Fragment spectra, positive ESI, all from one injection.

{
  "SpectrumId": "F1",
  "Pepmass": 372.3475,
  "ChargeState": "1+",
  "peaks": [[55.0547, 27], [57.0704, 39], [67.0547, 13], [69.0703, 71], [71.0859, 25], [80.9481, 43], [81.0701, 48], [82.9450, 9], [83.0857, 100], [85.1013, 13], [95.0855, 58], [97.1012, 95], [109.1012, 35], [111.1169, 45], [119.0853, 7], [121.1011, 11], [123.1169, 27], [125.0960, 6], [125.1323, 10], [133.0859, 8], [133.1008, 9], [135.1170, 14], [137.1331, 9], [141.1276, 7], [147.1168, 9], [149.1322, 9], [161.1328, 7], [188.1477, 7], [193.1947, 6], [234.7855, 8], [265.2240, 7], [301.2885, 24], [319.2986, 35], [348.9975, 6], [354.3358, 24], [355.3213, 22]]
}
Composition C22H46NO3+; not identified further. RT 4.6 min.
Peak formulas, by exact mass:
- 55.0547 C4H7+
- 57.0704 C4H9+
- 67.0547 C5H7+
- 69.0703 C5H9+
- 71.0859 C5H11+
- 81.0701 C6H9+
- 83.0857 C6H11+
- 85.1013 C6H13+
- 95.0855 C7H11+
- 97.1012 C7H13+
- 109.1012 C8H13+
- 111.1169 C8H15+
- 119.0853 C9H11+
- 121.1011 C9H13+
- 123.1169 C9H15+
- 125.0960 C8H13O+
- 125.1323 C9H17+
- 133.1008 C10H13+
- 135.1170 C10H15+
- 137.1331 C10H17+
- 141.1276 C9H17O+
- 147.1168 C11H15+
- 149.1322 C11H17+
- 161.1328 C12H17+
- 193.1947 C14H25+
- 301.2885 C22H37+
- 319.2986 C22H39O+
- 354.3358 C22H44NO2+
- 355.3213 C22H43O3+

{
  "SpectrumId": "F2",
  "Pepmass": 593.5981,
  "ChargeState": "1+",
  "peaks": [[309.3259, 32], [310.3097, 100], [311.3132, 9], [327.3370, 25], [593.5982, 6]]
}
Composition C38H77N2O2+; not identified further. Likely class: Fatty Acyls. RT 6.5 min.
Peak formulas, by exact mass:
- 309.3259 C20H41N2+
- 310.3097 C20H40NO+
- 327.3370 C20H43N2O+
- 593.5982 precursor

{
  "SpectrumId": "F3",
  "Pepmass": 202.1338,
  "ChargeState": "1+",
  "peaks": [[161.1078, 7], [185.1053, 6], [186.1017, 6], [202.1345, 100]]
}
Composition C12H16N3+; not identified further. RT 8.1 min.
Peak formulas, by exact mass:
- 161.1078 C10H13N2+
- 186.1017 C11H12N3+
- 202.1345 precursor

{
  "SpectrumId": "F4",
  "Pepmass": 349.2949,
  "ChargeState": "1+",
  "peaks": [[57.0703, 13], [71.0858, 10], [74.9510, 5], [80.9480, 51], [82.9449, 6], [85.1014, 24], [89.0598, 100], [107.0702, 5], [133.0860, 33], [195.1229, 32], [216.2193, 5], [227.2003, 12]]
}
C19H41O5+; most likely C19H40O5 as [M+H]+. No structure assigned. Likely class: Organooxygen compounds. RT 4.7 min.
Ranked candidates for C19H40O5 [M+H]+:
- 2-[2-[2-(2-undecoxyethoxy)ethoxy]ethoxy]ethanol, CCCCCCCCCCCOCCOCCOCCOCCO 0.30
- 2-[2-[2-[2-(3-methyldecoxy)ethoxy]ethoxy]ethoxy]ethanol, CCCCCCCC(C)CCOCCOCCOCCOCCO 0.06
- 2-[2-[2-[2-(2-methyldecoxy)ethoxy]ethoxy]ethoxy]ethanol, CCCCCCCCC(C)COCCOCCOCCOCCO 0.05
- 2-[2-[2-[2-(9-methyldecoxy)ethoxy]ethoxy]ethoxy]ethanol, CC(C)CCCCCCCCOCCOCCOCCOCCO 0.04
- 2-[2-[2-[2-(4-methyldecoxy)ethoxy]ethoxy]ethoxy]ethanol, CCCCCCC(C)CCCOCCOCCOCCOCCO 0.03
- something else 0.52
Peak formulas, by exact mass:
- 57.0703 C4H9+
- 71.0858 C5H11+
- 85.1014 C6H13+
- 107.0702 C4H11O3+
- 195.1229 C8H19O5+

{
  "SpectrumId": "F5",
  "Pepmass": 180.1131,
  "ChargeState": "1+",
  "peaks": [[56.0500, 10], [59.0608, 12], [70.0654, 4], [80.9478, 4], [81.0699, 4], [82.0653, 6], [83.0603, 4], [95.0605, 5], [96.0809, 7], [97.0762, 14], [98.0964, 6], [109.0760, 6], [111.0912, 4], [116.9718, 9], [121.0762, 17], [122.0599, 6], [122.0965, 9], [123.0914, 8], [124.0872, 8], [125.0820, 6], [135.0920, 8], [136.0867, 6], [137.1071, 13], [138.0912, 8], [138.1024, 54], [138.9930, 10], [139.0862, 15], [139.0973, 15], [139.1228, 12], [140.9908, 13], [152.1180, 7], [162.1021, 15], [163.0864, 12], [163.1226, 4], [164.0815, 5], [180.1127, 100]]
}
Composition C9H14N3O+; not identified further. RT 8.2 min.
Peak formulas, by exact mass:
- 56.0500 C3H6N+
- 59.0608 C2H7N2+
- 70.0654 C4H8N+
- 81.0699 C6H9+
- 82.0653 C5H8N+
- 83.0603 C4H7N2+
- 95.0605 C5H7N2+
- 96.0809 C6H10N+
- 97.0762 C5H9N2+
- 98.0964 C6H12N+
- 109.0760 C6H9N2+
- 111.0912 C6H11N2+
- 121.0762 C7H9N2+
- 122.0599 C7H8NO+
- 122.0965 C8H12N+
- 123.0914 C7H11N2+
- 124.0872 C6H10N3+
- 135.0920 C8H11N2+
- 136.0867 C7H10N3+
- 137.1071 C8H13N2+
- 138.0912 C8H12NO+
- 138.1024 C7H12N3+
- 139.0862 C7H11N2O+
- 152.1180 C8H14N3+
- 162.1021 C9H12N3+
- 163.0864 C9H11N2O+
- 164.0815 C8H10N3O+
- 180.1127 precursor

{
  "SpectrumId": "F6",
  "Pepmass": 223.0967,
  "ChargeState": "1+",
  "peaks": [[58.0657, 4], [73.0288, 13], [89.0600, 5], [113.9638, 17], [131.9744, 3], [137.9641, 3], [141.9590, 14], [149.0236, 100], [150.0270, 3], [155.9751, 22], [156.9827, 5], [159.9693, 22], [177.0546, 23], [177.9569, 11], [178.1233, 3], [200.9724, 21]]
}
C12H14O4, seen as [M+H]+; assigned to Diethyl phthalate, CCOC(=O)c1ccccc1C(=O)OCC. Likely class: Benzene and substituted derivatives. RT 3.5 min.
Ranked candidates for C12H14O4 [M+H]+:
- Diethyl phthalate, CCOC(=O)c1ccccc1C(=O)OCC 0.93
- something else 0.07
Peak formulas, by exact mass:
- 73.0288 C3H5O2+
- 89.0600 C4H9O2+
- 149.0236 C8H5O3+
- 177.0546 C10H9O3+

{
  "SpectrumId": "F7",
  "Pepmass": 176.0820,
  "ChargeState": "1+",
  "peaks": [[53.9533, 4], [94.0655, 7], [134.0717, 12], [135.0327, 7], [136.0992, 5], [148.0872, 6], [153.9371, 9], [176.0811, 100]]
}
Composition C9H10N3O+; not identified further. RT 6.1 min.
Peak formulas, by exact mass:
- 94.0655 C6H8N+
- 134.0717 C7H8N3+
- 148.0872 C8H10N3+
- 176.0811 precursor

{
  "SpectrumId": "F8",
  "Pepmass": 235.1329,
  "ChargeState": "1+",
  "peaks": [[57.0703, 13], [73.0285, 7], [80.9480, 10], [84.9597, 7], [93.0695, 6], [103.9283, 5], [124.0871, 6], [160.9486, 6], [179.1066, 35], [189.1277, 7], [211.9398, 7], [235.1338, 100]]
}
Composition C14H19O3+; not identified further. RT 3.8 min.
Peak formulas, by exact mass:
- 57.0703 C4H9+
- 73.0285 C3H5O2+
- 93.0695 C7H9+
- 179.1066 C11H15O2+
- 189.1277 C13H17O+
- 235.1338 precursor

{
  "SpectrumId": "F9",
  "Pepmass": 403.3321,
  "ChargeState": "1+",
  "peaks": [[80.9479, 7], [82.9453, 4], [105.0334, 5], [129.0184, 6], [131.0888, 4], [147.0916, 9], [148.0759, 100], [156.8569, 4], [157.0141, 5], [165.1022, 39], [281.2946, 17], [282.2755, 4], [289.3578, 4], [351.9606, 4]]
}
C25H43N2O2+; most likely C25H42N2O2 as [M+H]+. No structure assigned. Likely class: Benzene and substituted derivatives. RT 5.5 min.
Peak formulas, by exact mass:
- 105.0334 C7H5O+
- 147.0916 C9H11N2+
- 148.0759 C9H10NO+
- 165.1022 C9H13N2O+
- 281.2946 C18H37N2+

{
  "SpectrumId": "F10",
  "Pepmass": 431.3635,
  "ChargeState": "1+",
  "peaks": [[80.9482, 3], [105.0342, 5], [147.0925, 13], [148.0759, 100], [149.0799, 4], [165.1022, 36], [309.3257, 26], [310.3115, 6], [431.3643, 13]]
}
C27H47N2O2+; most likely C27H46N2O2 as [M+H]+. No structure assigned. Likely class: Benzene and substituted derivatives. RT 5.9 min.
Peak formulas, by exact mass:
- 105.0342 C7H5O+
- 147.0925 C9H11N2+
- 148.0759 C9H10NO+
- 165.1022 C9H13N2O+
- 309.3257 C20H41N2+
- 310.3115 C20H40NO+
- 431.3643 precursor

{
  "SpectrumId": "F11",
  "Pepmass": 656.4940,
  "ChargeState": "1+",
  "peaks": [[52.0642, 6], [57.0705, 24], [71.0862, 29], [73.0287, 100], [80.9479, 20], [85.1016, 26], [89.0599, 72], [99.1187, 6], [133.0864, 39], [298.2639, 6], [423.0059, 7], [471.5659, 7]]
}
C33H70NO11+; most likely C33H66O11 as [M+NH4]+. No structure assigned. RT 5.6 min.
Ranked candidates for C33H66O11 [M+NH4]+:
- CCCCCCCCCCCCCOCCOCCOCCOCCOCCOCCOCCOCCOCCC(=O)OC 0.05
- CCCCCCCCCCCCCOCCOCCOCCOCCOCCOCCOCCOCCOCCOC(C)=O 0.05
- CCCCCCCCCCOCCOCCOCCOCCOCCOCCOCCOCCOCCC(=O)OC(C)(C)C 0.03
- something else 0.87
Peak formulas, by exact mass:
- 57.0705 C4H9+
- 71.0862 C5H11+
- 73.0287 C3H5O2+
- 85.1016 C6H13+
- 89.0599 C4H9O2+
- 133.0864 C6H13O3+

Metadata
Acquired on: Q Exactive
Study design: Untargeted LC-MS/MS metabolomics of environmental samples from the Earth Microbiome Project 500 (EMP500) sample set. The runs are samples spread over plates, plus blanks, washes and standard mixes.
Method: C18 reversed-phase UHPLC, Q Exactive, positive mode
Run type: blank
Study: EMP 500 Metabolomics
